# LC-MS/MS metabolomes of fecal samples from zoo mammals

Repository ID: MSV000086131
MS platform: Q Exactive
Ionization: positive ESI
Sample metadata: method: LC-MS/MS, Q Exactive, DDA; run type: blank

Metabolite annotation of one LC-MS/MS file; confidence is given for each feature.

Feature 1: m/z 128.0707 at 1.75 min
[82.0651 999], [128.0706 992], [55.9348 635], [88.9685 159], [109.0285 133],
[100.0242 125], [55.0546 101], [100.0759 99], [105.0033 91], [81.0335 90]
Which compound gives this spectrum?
The ion is C6H10NO2+. Estimated probability 0.98.
Peak formulas, by exact mass: 55.0546: C4H7+ (loss of C2H3NO2) | 81.0335: C5H5O+ (loss of CH5NO) | 82.0651: C5H8N+ (loss of CH2O2) | 100.0759: C5H10NO+ (loss of CO) | 128.0706: C6H10NO2+ precursor

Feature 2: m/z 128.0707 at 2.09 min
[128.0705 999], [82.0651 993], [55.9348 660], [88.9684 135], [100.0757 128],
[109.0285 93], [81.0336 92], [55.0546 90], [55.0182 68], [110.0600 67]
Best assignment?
The ion is C6H10NO2+. Estimated probability 0.98.
Peak formulas, by exact mass: 55.0182: C3H3O+ (loss of C3H7NO) | 55.0546: C4H7+ (loss of C2H3NO2) | 81.0336: C5H5O+ (loss of CH5NO) | 82.0651: C5H8N+ (loss of CH2O2) | 100.0757: C5H10NO+ (loss of CO) | 110.0600: C6H8NO+ (loss of H2O) | 128.0705: C6H10NO2+ precursor

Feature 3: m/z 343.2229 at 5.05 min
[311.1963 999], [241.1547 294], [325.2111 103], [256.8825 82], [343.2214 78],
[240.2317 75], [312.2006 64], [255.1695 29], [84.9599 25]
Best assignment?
Ion formula probably C17H31N2O5+. Estimated probability 0.79.
Peak formulas, by exact mass: 240.2317: C15H30NO+ | 241.1547: C12H21N2O3+ | 311.1963: C16H27N2O4+ (loss of CH4O) | 325.2111: C17H29N2O4+ (loss of H2O) | 343.2214: C17H31N2O5+ precursor

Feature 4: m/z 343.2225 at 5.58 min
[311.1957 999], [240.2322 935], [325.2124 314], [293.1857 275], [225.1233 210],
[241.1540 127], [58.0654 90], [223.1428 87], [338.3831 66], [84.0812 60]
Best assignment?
Ion C17H31N2O5+, likely [M+H]+ of C17H30N2O5; structure open. Estimated probability 0.90.
Peak formulas, by exact mass: 58.0654: C3H8N+ | 84.0812: C5H10N+ | 225.1233: C11H17N2O3+ | 240.2322: C15H30NO+ | 241.1540: C12H21N2O3+ | 293.1857: C16H25N2O3+ (loss of CH6O2) | 311.1957: C16H27N2O4+ (loss of CH4O) | 325.2124: C17H29N2O4+ (loss of H2O)

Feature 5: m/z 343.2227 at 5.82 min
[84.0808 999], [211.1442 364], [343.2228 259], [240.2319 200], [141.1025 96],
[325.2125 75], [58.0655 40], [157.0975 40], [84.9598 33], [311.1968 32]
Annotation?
Ion C17H31N2O5+, likely [M+H]+ of C17H30N2O5; structure open. Estimated probability 0.82.
Peak formulas, by exact mass: 58.0655: C3H8N+ | 84.0808: C5H10N+ | 141.1025: C7H13N2O+ | 157.0975: C7H13N2O2+ | 211.1442: C11H19N2O2+ | 240.2319: C15H30NO+ | 325.2125: C17H29N2O4+ (loss of H2O) | 343.2228: C17H31N2O5+ precursor

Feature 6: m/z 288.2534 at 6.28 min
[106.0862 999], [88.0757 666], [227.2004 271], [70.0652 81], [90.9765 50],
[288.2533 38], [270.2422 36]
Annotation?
Putatively Lauryl diethanolamide (C16H33NO3, [M+H]+): CCCCCCCCCCCC(=O)N(CCO)CCO Branching and double-bond position are not determined by this spectrum. (Lipids and lipid-like molecules > Fatty Acyls).
Peak formulas, by exact mass: 70.0652: C4H8N+ | 88.0757: C4H10NO+ | 106.0862: C4H12NO2+ | 227.2004: C14H27O2+ (loss of C2H7NO) | 270.2422: C16H32NO2+ (loss of H2O) | 288.2533: C16H34NO3+ precursor

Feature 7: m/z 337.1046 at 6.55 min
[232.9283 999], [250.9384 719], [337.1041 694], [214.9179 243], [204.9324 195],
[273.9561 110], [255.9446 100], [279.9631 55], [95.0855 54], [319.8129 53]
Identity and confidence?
Unassigned.

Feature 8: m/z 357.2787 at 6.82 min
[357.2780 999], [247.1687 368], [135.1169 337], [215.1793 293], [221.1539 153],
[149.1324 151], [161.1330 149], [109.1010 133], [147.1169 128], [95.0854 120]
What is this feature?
The ion is C24H37O2+. Likely class: Steroids and steroid derivatives. Estimated probability 1.00.
Peak formulas, by exact mass: 95.0854: C7H11+ | 109.1010: C8H13+ | 135.1169: C10H15+ | 147.1169: C11H15+ | 149.1324: C11H17+ | 161.1330: C12H17+ | 215.1793: C16H23+ | 221.1539: C14H21O2+ | 247.1687: C16H23O2+ | 357.2780: C24H37O2+ precursor

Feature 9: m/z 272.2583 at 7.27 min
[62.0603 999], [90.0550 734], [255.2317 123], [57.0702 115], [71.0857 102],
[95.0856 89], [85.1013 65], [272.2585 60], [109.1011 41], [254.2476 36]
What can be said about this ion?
NAE 14:0, C16H33NO2, [M+H]+; N-acylethanolamine by its class-specific fragments. Branching and the place of the chain on the backbone are not determined.
Peak formulas, by exact mass: 57.0702: C4H9+ | 62.0603: C2H8NO+ | 71.0857: C5H11+ | 85.1013: C6H13+ | 90.0550: C3H8NO2+ | 95.0856: C7H11+ | 109.1011: C8H13+ | 255.2317: C16H31O2+ (loss of NH3) | 272.2585: C16H34NO2+ precursor

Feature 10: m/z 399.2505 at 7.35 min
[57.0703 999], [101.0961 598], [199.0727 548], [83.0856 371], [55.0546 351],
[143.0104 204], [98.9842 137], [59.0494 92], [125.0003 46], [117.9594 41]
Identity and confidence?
Tri(butoxyethyl)phosphate, C18H39O7P, [M+H]+, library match (level 2). SMILES CCCCOCCOP(=O)(OCCOCCCC)OCCOCCCC. (Organic phosphoric acids and derivatives).
Peak formulas, by exact mass: 55.0546: C4H7+ | 57.0703: C4H9+ | 59.0494: C3H7O+ | 83.0856: C6H11+ | 98.9842: H4O4P+ | 101.0961: C6H13O+ | 125.0003: C2H6O4P+ | 143.0104: C2H8O5P+ | 199.0727: C6H16O5P+

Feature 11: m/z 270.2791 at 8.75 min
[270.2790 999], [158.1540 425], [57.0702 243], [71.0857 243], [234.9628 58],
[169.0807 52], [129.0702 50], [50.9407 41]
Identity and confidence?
Ion C17H36NO+, likely [M+H]+ of C17H35NO; structure open. Estimated probability 0.96.
Chance of each structure for C17H35NO [M+H]+: N,N-bis(2-ethylhexyl)formamide, CCCCC(CC)CN(C=O)CC(CC)CCCC, p=28% | N,N-dioctylformamide, CCCCCCCCN(C=O)CCCCCCCC, p=6% | N-octylnonanamide, CCCCCCCCNC(=O)CCCCCCCC, p=4% | other, p=62%
Peak formulas, by exact mass: 57.0702: C4H9+ | 71.0857: C5H11+ | 158.1540: C9H20NO+ | 270.2790: C17H36NO+ precursor
